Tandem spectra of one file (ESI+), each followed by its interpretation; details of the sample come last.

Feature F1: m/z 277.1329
277.1330,100 <precursor>
91.0541,30 <C7H7+>
81.0449,23 <C4H5N2+>
159.0916,14 <C10H11N2+>
199.0866,5 <C12H11N2O+ (C6H6 lost)>
92.0577,1
259.1225,1 <C18H15N2+ (H2O lost)>
Result: Ion formula C18H17N2O+; adduct and structure open. Estimated probability 0.99. tR 8.3 min.

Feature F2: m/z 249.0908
91.0543,100 <C7H7+>
202.0775,41 <C16H10+•>
203.0847,33 <C16H11+ (CH2O2 lost)>
115.0546,28 <C9H7+>
249.0908,25 <precursor>
105.0337,24 <C7H5O+>
193.1015,18 <C15H13+ (C2O2 lost)>
221.0961,12 <C16H13O+ (CO lost)>
178.0774,8
92.0582,6
205.1006,5 <C16H13+ (CO2 lost)>
204.0908,5
143.0490,5 <C10H7O+>
Result: Ion formula C17H13O2+; adduct and structure open. Estimated probability 1.00. tR 8.4 min.

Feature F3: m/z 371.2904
102.0913,100 <C5H12NO+>
335.2694,55 <C20H35N2O2+ (2 H2O lost)>
109.1012,32 <C8H13+>
196.1329,29 <C11H18NO2+>
353.2792,22 <C20H37N2O3+ (H2O lost)>
123.1164,18 <C9H15+>
84.0804,15 <C5H10N+>
81.0703,14 <C6H9+>
153.1026,11 <C8H13N2O+>
214.1444,8 <C11H20NO3+>
140.1447,8
60.0443,7 <C2H6NO+>
336.2694,7
227.1750,7 <C12H23N2O2+>
186.1483,6 <C10H20NO2+>
209.1623,6
103.0946,6
121.0640,5 <C8H9O+>
79.0212,4
Result: Likely formula C20H38N2O4 ([M+H]+, ion C20H39N2O4+). Estimated probability 0.88. tR 8.5 min.

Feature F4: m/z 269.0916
227.0808,100 <C13H11N2O2+ (C2H2O lost)>
181.0759,60 <C12H9N2+ (C3H4O3 lost)>
154.0649,54 <C11H8N+>
255.0755,50 <C14H11N2O3+ (CH2 lost)>
209.0707,14 <C13H9N2O+ (C2H4O2 lost)>
155.0626,12
228.0835,10
237.0656,10 <C14H9N2O2+ (CH4O lost)>
256.0791,7
182.0770,7
Result: Likely formula C15H12N2O3 ([M+H]+, ion C15H13N2O3+). Estimated probability 0.99. tR 8.3 min.
Structure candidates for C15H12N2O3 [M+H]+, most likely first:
  COC(=O)c1cc2c([nH]c3ccccc32)c(C(C)=O)n1: 0.14
  COC(=O)c1cc2c([nH]c3ccccc32)c(C=CO)n1 (in silico): 0.09
  COC(=O)c1nc(C=O)c2[nH]c3ccccc3c2c1C: 0.06
  other: 0.71

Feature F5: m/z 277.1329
277.1332,100 <precursor>
91.0543,27 <C7H7+>
81.0450,21 <C4H5N2+>
159.0915,14 <C10H11N2+>
199.0865,5 <C12H11N2O+ (C6H6 lost)>
259.1227,2 <C18H15N2+ (H2O lost)>
92.0578,1
181.0754,1 <C12H9N2+ (C6H8O lost)>
Result: Ion formula C18H17N2O+; adduct and structure open. Estimated probability 0.99. tR 8.3 min.

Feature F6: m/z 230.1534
148.0756,100 <C9H10NO+ (C6H10 lost)>
131.0492,62 <C9H7O+ (C6H13N lost)>
103.0540,57 <C8H7+>
230.1537,35 <precursor>
149.0787,6
105.0449,5
Result: Likely formula C15H19NO ([M+H]+, ion C15H20NO+). Estimated probability 0.99. tR 8.3 min.
Structure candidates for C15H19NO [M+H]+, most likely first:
  N-cyclohexyl-3-phenylprop-2-enamide, O=C(C=Cc1ccccc1)NC1CCCCC1: 0.38
  other: 0.62

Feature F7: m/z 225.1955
225.1954,100 <precursor>
100.1119,30 <C6H14N+>
143.1179,18 <C7H15N2O+ (C6H10 lost)>
83.0855,7 <C6H11+>
55.0545,3 <C4H7+>
101.1159,2
61.0396,2
Result: Dicyclohexylurea, O=C(NC1CCCCC1)NC1CCCCC1; C13H24N2O, [M+H]+. No standard was run. Likely class: Organic carbonic acids and derivatives. Estimated probability 0.97. tR 8.6 min.
Structure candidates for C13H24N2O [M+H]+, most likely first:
  Dicyclohexylurea, O=C(NC1CCCCC1)NC1CCCCC1: 0.97
  other: 0.03

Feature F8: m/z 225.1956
225.1956,100 <precursor>
100.1118,35 <C6H14N+>
143.1178,19 <C7H15N2O+ (C6H10 lost)>
83.0853,9 <C6H11+>
55.0543,6 <C4H7+>
61.0395,2
101.1151,2
Result: Dicyclohexylurea, O=C(NC1CCCCC1)NC1CCCCC1; C13H24N2O, [M+H]+. No standard was run. Estimated probability 0.98. tR 8.4 min.
Structure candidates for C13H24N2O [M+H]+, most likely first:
  Dicyclohexylurea, O=C(NC1CCCCC1)NC1CCCCC1: 0.98
  other: 0.02

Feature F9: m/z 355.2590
144.1386,100 <C8H18NO+>
100.0753,23 <C5H10NO+>
95.0853,14 <C7H11+>
156.1383,12 <C9H18NO+>
60.0440,9 <C2H6NO+>
277.1325,8
185.0294,7
109.1014,7 <C8H13+>
231.1693,7 <C11H23N2O3+>
114.0924,6
139.1126,6 <C9H15O+>
145.1402,5
170.1546,5 <C10H20NO+>
97.1010,5 <C7H13+>
104.0611,4
200.1330,4
Result: Ion formula probably C19H35N2O4+. Estimated probability 0.89. tR 8.2 min.

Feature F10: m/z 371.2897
102.0915,100 <C5H12NO+>
335.2687,80 <C20H35N2O2+ (2 H2O lost)>
353.2789,31 <C20H37N2O3+ (H2O lost)>
196.1337,28 <C11H18NO2+>
109.1014,27 <C8H13+>
84.0812,19 <C5H10N+>
123.1176,18 <C9H15+>
209.1638,12 <C12H21N2O+>
336.2734,11
81.0698,10 <C6H9+>
79.0210,9
214.1437,9 <C11H20NO3+>
141.1270,9 <C9H17O+>
153.1029,9 <C8H13N2O+>
140.1440,7 <C9H18N+>
158.1532,6 <C9H20NO+>
227.1752,6 <C12H23N2O2+>
103.0941,6
60.0453,5 <C2H6NO+>
354.2836,4
Result: Likely formula C20H38N2O4 ([M+H]+, ion C20H39N2O4+). Estimated probability 0.89. tR 8.4 min.

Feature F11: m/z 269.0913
227.0810,100 <C13H11N2O2+ (C2H2O lost)>
181.0761,63 <C12H9N2+ (C3H4O3 lost)>
255.0758,60 <C14H11N2O3+ (CH2 lost)>
154.0650,47 <C11H8N+>
155.0620,12
209.0710,11 <C13H9N2O+ (C2H4O2 lost)>
228.0853,8
256.0809,7
237.0648,6 <C14H9N2O2+ (CH4O lost)>
128.0504,5
182.0786,5
Result: Likely formula C15H12N2O3 ([M+H]+, ion C15H13N2O3+). Estimated probability 0.98. tR 8.3 min.
Structure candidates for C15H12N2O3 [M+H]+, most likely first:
  COC(=O)c1cc2c([nH]c3ccccc32)c(C(C)=O)n1: 0.14
  COC(=O)c1cc2c([nH]c3ccccc32)c(C=CO)n1 (in silico): 0.09
  COC(=O)c1nc(C=O)c2[nH]c3ccccc3c2c1C: 0.06
  other: 0.71

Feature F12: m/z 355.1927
107.0490,100 <C7H7O+>
185.0262,29 <C8H9O3S+>
91.0538,26 <C7H7+>
337.1843,25 <C19H29O3S+ (H2O lost)>
121.0644,25 <C8H9O+>
147.0801,24 <C10H11O+>
355.1945,23 <precursor>
105.0695,22 <C8H9+>
133.0645,20 <C9H9O+>
161.0965,18 <C11H13O+>
97.1004,10 <C7H13+>
119.0859,9 <C9H11+>
95.0862,8 <C7H11+>
158.1537,8
215.0891,7
135.0804,7 <C9H11O+>
83.0845,7 <C6H11+>
199.0421,6 <C9H11O3S+>
171.0103,6 <C7H7O3S+>
81.0703,6 <C6H9+>
129.0691,6 <C10H9+>
225.0558,6
104.0619,5
109.0994,5
103.0561,5
111.1158,5
67.0540,4 <C5H7+>
273.2178,4
Result: Ion formula probably C19H31O4S+. Estimated probability 0.63. tR 8.5 min.

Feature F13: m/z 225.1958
225.1957,100 <precursor>
100.1118,33 <C6H14N+>
143.1180,17 <C7H15N2O+ (C6H10 lost)>
83.0856,9 <C6H11+>
55.0545,4 <C4H7+>
61.0398,3
101.1158,1
Result: Dicyclohexylurea, O=C(NC1CCCCC1)NC1CCCCC1; C13H24N2O, [M+H]+. No standard was run. Likely class: Organic carbonic acids and derivatives. Estimated probability 0.99. tR 8.4 min.
Structure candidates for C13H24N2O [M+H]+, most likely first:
  Dicyclohexylurea, O=C(NC1CCCCC1)NC1CCCCC1: 0.99
  other: 0.01

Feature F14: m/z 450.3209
414.3002,100 <C26H40NO3+ (2 H2O lost)>
415.3039,30
339.2680,11 <C24H35O+>
107.0854,5 <C8H11+>
432.3112,4 <C26H42NO4+ (H2O lost)>
121.1012,4 <C9H13+>
133.1011,4 <C10H13+>
135.1168,4 <C10H15+>
Result: [M+H]+ of C26H43NO5: Glycoursodeoxycholic acid, CC(CCC(=O)NCC(=O)O)C1CCC2C3C(O)CC4CC(O)CCC4(C)C3CCC12C, or an isomer much like it. Likely class: Steroids and steroid derivatives. Estimated probability 0.97. tR 8.5 min.

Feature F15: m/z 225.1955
225.1958,100 <precursor>
100.1119,32 <C6H14N+>
143.1178,18 <C7H15N2O+ (C6H10 lost)>
83.0850,7 <C6H11+>
55.0543,4 <C4H7+>
61.0403,3
101.1162,2
Result: Dicyclohexylurea, O=C(NC1CCCCC1)NC1CCCCC1; C13H24N2O, [M+H]+. No standard was run. Estimated probability 0.98. tR 8.3 min.
Structure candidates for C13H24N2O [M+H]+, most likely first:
  Dicyclohexylurea, O=C(NC1CCCCC1)NC1CCCCC1: 0.98
  other: 0.02

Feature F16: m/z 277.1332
277.1330,100 <precursor>
181.0757,43 <C12H9N2+ (C6H8O lost)>
260.1293,30 <C18H16N2+•>
91.0541,25 <C7H7+>
259.1223,24 <C18H15N2+ (H2O lost)>
81.0450,18 <C4H5N2+>
154.0650,13 <C11H8N+>
159.0915,10 <C10H11N2+>
261.1332,5
182.0800,5
199.0857,4 <C12H11N2O+ (C6H6 lost)>
Result: Ion formula C18H17N2O+; adduct and structure open. Estimated probability 0.95. tR 8.4 min.

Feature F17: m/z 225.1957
225.1957,100 <precursor>
100.1122,33 <C6H14N+>
143.1177,17 <C7H15N2O+ (C6H10 lost)>
83.0856,7 <C6H11+>
55.0545,5 <C4H7+>
61.0394,4
101.1146,2
Result: Dicyclohexylurea, O=C(NC1CCCCC1)NC1CCCCC1; C13H24N2O, [M+H]+. No standard was run. Estimated probability 0.98. tR 8.3 min.
Structure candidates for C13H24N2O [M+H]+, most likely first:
  Dicyclohexylurea, O=C(NC1CCCCC1)NC1CCCCC1: 0.98
  other: 0.02

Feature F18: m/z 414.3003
414.2996,100 <precursor>
339.2676,22 <C24H35O+ (C2H5NO2 lost)>
107.0855,10 <C8H11+>
119.0857,9 <C9H11+>
95.0855,9 <C7H11+>
133.1001,8
93.0699,8 <C7H9+>
109.1010,7 <C8H13+>
158.0811,7 <C7H12NO3+>
121.1014,7 <C9H13+>
105.0702,6 <C8H9+>
159.1174,6 <C12H15+>
321.2571,6 <C24H33+ (C2H7NO3 lost)>
81.0698,6 <C6H9+>
147.1169,5 <C11H15+>
135.1172,5 <C10H15+>
76.0397,5 <C2H6NO2+>
215.1785,5 <C16H23+>
161.1333,5 <C12H17+>
149.1330,4 <C11H17+>
229.1603,4
145.1016,4 <C11H13+>
173.1325,4 <C13H17+>
211.1477,3 <C16H19+>
131.0851,3 <C10H11+>
91.0543,3 <C7H7+>
340.2714,3
105.0326,3 <C7H5O+>
Result: Ion formula C26H40NO3+; adduct and structure open. May be an in-source fragment. Estimated probability 1.00. tR 8.5 min.

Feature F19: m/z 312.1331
266.1282,100 <C16H16N3O+ (CH2O2 lost)>
167.0600,93 <C11H7N2+>
185.0704,41 <C11H9N2O+>
312.1340,26 <precursor>
140.0494,21 <C10H6N+>
267.1316,13
213.0661,9 <C12H9N2O2+ (C5H9NO lost)>
168.0637,7
Result: Likely formula C17H17N3O3 ([M+H]+, ion C17H18N3O3+). Estimated probability 0.93. tR 8.6 min.
Structure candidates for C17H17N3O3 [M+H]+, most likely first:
  CC(C)C(NC(=O)c1cc2c(cn1)[nH]c1ccccc12)C(=O)O: 0.31
  CC(C)C(NC(=O)c1nccc2c1[nH]c1ccccc12)C(=O)O (in silico): 0.09
  other: 0.60

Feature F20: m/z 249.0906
91.0543,100 <C7H7+>
115.0542,20 <C9H7+>
105.0338,20 <C7H5O+>
202.0782,17 <C16H10+•>
203.0847,15 <C16H11+ (CH2O2 lost)>
193.1007,13 <C15H13+ (C2O2 lost)>
249.0917,13 <precursor>
92.0586,6
221.0957,6 <C16H13O+ (CO lost)>
Result: Ion formula C17H13O2+; adduct and structure open. Estimated probability 1.00. tR 8.4 min.
Structure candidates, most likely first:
  5-benzylidene-4-phenylfuran-2-one, O=C1C=C(c2ccccc2)C(=Cc2ccccc2)O1 as [M+H]+: 0.10
  5-phenyl-3-(phenylmethylene)furan-2(3H)-one, O=C1OC(c2ccccc2)=CC1=Cc1ccccc1 as [M+H]+: 0.09
  5-benzylidene-3-phenylfuran-2-one, O=C1OC(=Cc2ccccc2)C=C1c1ccccc1 as [M+H]+: 0.05
  microperfuranone, O=C1OC(O)C(Cc2ccccc2)=C1c1ccccc1 as [M+H-H2O]+: 0.03
  other: 0.73

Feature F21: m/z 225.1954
225.1956,100 <precursor>
100.1116,30 <C6H14N+>
143.1174,17 <C7H15N2O+ (C6H10 lost)>
83.0859,7 <C6H11+>
55.0545,3 <C4H7+>
103.0538,3 <C8H7+>
61.0399,2
131.0485,2
171.0116,2
Result: Dicyclohexylurea, O=C(NC1CCCCC1)NC1CCCCC1; C13H24N2O, [M+H]+. No standard was run. Estimated probability 0.96. tR 8.3 min.
Structure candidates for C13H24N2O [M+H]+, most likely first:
  Dicyclohexylurea, O=C(NC1CCCCC1)NC1CCCCC1: 0.96
  other: 0.04

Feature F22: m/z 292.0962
292.0966,100 <precursor>
274.0860,82 <C18H12NO2+ (H2O lost)>
217.0875,50 <C16H11N+•>
191.0853,45 <C15H11+>
275.0706,23 <C18H11O3+ (NH3 lost)>
264.1013,17 <C17H14NO2+ (CO lost)>
91.0543,16 <C7H7+>
246.0907,14 <C17H12NO+ (CH2O2 lost)>
218.0931,11
257.0823,8
189.0694,8 <C15H9+>
105.0338,8 <C7H5O+>
165.0710,7
256.0754,7 <C18H10NO+ (2 H2O lost)>
229.0658,6 <C17H9O+ (CH5NO2 lost)>
228.0813,5 <C17H10N+ (CH2O2 + H2O lost)>
265.1104,5
244.0750,5 <C17H10NO+ (CH4O2 lost)>
103.0540,5 <C8H7+>
202.0774,4
247.0730,4
130.0660,4 <C9H8N+>
216.0842,4
227.0701,4 <C14H11O3+ (C4H3N lost)>
124.0236,4
164.0541,4
190.0778,4
118.0670,4
Result: Likely formula C18H13NO3 ([M+H]+, ion C18H14NO3+). Estimated probability 0.97. tR 8.4 min.

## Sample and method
Species: Streptomyces sp. BRA-346
MS platform: ESI-qQTOF Impact II
Dose: 50 uM
Medium: A1 medium
Treatment: sodium butyrate
Data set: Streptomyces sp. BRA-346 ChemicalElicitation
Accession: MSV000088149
